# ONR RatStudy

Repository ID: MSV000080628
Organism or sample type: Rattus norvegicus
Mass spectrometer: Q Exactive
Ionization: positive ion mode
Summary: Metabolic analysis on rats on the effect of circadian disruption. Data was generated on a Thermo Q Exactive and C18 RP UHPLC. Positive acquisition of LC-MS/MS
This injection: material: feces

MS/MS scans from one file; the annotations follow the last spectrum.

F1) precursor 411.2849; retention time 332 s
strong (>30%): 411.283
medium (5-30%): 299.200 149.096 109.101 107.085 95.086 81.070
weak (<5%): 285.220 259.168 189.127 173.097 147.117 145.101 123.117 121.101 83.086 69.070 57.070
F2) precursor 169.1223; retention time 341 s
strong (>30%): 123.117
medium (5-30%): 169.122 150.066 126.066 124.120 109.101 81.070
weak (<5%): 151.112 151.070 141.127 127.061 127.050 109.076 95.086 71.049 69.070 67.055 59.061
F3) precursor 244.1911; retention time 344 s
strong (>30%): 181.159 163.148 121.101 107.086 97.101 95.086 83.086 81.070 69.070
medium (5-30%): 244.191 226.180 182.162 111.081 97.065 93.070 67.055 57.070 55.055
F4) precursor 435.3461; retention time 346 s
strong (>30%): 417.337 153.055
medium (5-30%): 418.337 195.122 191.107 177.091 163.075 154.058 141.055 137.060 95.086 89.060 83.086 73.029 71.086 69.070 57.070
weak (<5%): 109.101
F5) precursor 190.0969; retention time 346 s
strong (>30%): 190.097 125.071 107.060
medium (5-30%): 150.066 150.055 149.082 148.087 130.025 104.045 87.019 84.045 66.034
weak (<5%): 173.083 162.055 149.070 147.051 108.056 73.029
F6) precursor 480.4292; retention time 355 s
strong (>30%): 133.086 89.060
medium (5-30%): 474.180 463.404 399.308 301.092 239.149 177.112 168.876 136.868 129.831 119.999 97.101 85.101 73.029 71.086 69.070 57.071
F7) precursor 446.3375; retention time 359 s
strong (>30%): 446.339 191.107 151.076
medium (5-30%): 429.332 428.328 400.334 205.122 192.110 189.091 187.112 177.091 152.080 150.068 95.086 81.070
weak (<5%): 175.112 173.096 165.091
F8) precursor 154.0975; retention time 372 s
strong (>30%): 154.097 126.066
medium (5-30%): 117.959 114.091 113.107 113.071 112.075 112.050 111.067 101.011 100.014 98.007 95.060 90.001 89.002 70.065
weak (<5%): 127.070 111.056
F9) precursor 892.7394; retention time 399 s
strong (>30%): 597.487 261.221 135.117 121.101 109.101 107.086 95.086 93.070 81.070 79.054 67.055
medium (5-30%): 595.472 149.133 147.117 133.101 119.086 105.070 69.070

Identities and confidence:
F1 (411.2849): Best formula C22H38N2O5 as [M+H]+; not identified further.
Peak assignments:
  57.070 C4H9+
  69.070 C5H9+
  81.070 C6H9+
  83.086 C6H11+
  95.086 C7H11+
  107.085 C8H11+
  109.101 C8H13+
  123.117 C9H15+
  145.101 C11H13+
  147.117 C11H15+
  149.096 C10H13O+
  173.097 C12H13O+
  189.127 C13H17O+
  285.220 C20H29O+
  299.200 C20H27O2+
  411.283 precursor
F2 (169.1223): Ion C10H17O2+, likely [M+H]+ of C10H16O2; structure open.
Possible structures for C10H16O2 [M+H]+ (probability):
  Geranic acid, CC(C)=CCCC(C)=CC(=O)O (37%)
  CC1COC(=O)C2C(C)CCC12 (11%)
  Chrysanthemic acid, CC(C)=CC1C(C(=O)O)C1(C)C (8%)
  2-tert-butyl-4-methyl-2,3-dihydropyran-6-one, CC1=CC(=O)OC(C(C)(C)C)C1 (4%)
  6,6-dimethyl-3-propan-2-ylideneoxan-2-one, CC(C)=C1CCC(C)(C)OC1=O (3%)
  none of these (37%)
Peak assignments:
  81.070 C6H9+
  109.101 C8H13+
  123.117 C9H15+
  169.122 precursor
F3 (244.1911): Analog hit: Brassylic acid | O=C(O)CCCCCCCCCCCC(=O)O | [M+H]+ | delta -0.9840 | +HN -O. That gives C13H25NO3 ([M+H]+). Probably O replaced by NH (such as acid to amide); the site is not known. The link is tentative.
Peak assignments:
  55.055 C4H7+
  57.070 C4H9+
  67.055 C5H7+
  69.070 C5H9+
  81.070 C6H9+
  83.086 C6H11+
  93.070 C7H9+
  95.086 C7H11+
  97.065 C6H9O+
  97.101 C7H13+
  107.086 C8H11+
  111.081 C7H11O+
  163.148 C12H19+
  181.159 C12H21O+
  226.180 C13H24NO2+
  244.191 precursor
F4 (435.3461): The ion is C27H47O4+.
Peak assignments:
  57.070 C4H9+
  69.070 C5H9+
  71.086 C5H11+
  73.029 C3H5O2+
  83.086 C6H11+
  95.086 C7H11+
  137.060 C8H9O2+
  141.055 C7H9O3+
  153.055 C8H9O3+
  163.075 C10H11O2+
  177.091 C11H13O2+
  191.107 C12H15O2+
  417.337 C27H45O3+
F5 (190.0969): Ion C10H12N3O+, likely [M+H]+ of C10H11N3O; structure open. Confidence 0.91.
Possible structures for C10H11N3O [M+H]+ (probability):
  Cc1cc(C)n2c(=O)cc(C)nc2n1 (in silico) (22%)
  none of these (78%)
Peak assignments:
  66.034 C4H4N+
  84.045 C4H6NO+
  107.060 C6H7N2+
  108.056 C5H6N3+
  125.071 C6H9N2O+
  148.087 C8H10N3+
  149.070 C8H9N2O+
  150.066 C7H8N3O+
  190.097 precursor
F6 (480.4292): Ion C26H58NO6+, likely [M+NH4]+ of C26H54O6; structure open. Class: Organooxygen compounds.
Possible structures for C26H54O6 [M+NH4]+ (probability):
  2-[2-[2-[2-(2-hexadecoxyethoxy)ethoxy]ethoxy]ethoxy]ethanol, CCCCCCCCCCCCCCCCOCCOCCOCCOCCOCCO (48%)
  none of these (52%)
Peak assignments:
  57.071 C4H9+
  69.070 C5H9+
  71.086 C5H11+
  73.029 C3H5O2+
  85.101 C6H13+
  97.101 C7H13+
  239.149 C10H23O6+
F7 (446.3375): Formula C26H43N3O3 ([M+H]+), rings plus double bonds: 7. No structure assigned.
Peak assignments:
  81.070 C6H9+
  95.086 C7H11+
  150.068 C9H10O2+•
  151.076 C9H11O2+
  165.091 C10H13O2+
  173.096 C12H13O+
  175.112 C12H15O+
  177.091 C11H13O2+
  187.112 C13H15O+
  189.091 C12H13O2+
  191.107 C12H15O2+
  205.122 C13H17O2+
  400.334 C25H42N3O+
  428.328 C26H42N3O2+
  446.339 precursor
F8 (154.0975): The ion is C7H12N3O+. Confidence 1.00.
Peak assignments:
  70.065 C4H8N+
  95.060 C5H7N2+
  111.056 C5H7N2O+
  112.050 C4H6N3O+
  112.075 C6H10NO+
  113.071 C5H9N2O+
  114.091 C6H12NO+
  126.066 C5H8N3O+
  154.097 precursor
F9 (892.7394): Lipid: TG 54:8 (C57H94O6, [M+NH4]+). Only the total of carbons and double bonds is known.
Peak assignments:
  67.055 C5H7+
  69.070 C5H9+
  79.054 C6H7+
  81.070 C6H9+
  93.070 C7H9+
  95.086 C7H11+
  105.070 C8H9+
  107.086 C8H11+
  109.101 C8H13+
  119.086 C9H11+
  133.101 C10H13+
  135.117 C10H15+
  147.117 C11H15+
  149.133 C11H17+
  261.221 C18H29O+
  595.472 C39H63O4+
  597.487 C39H65O4+
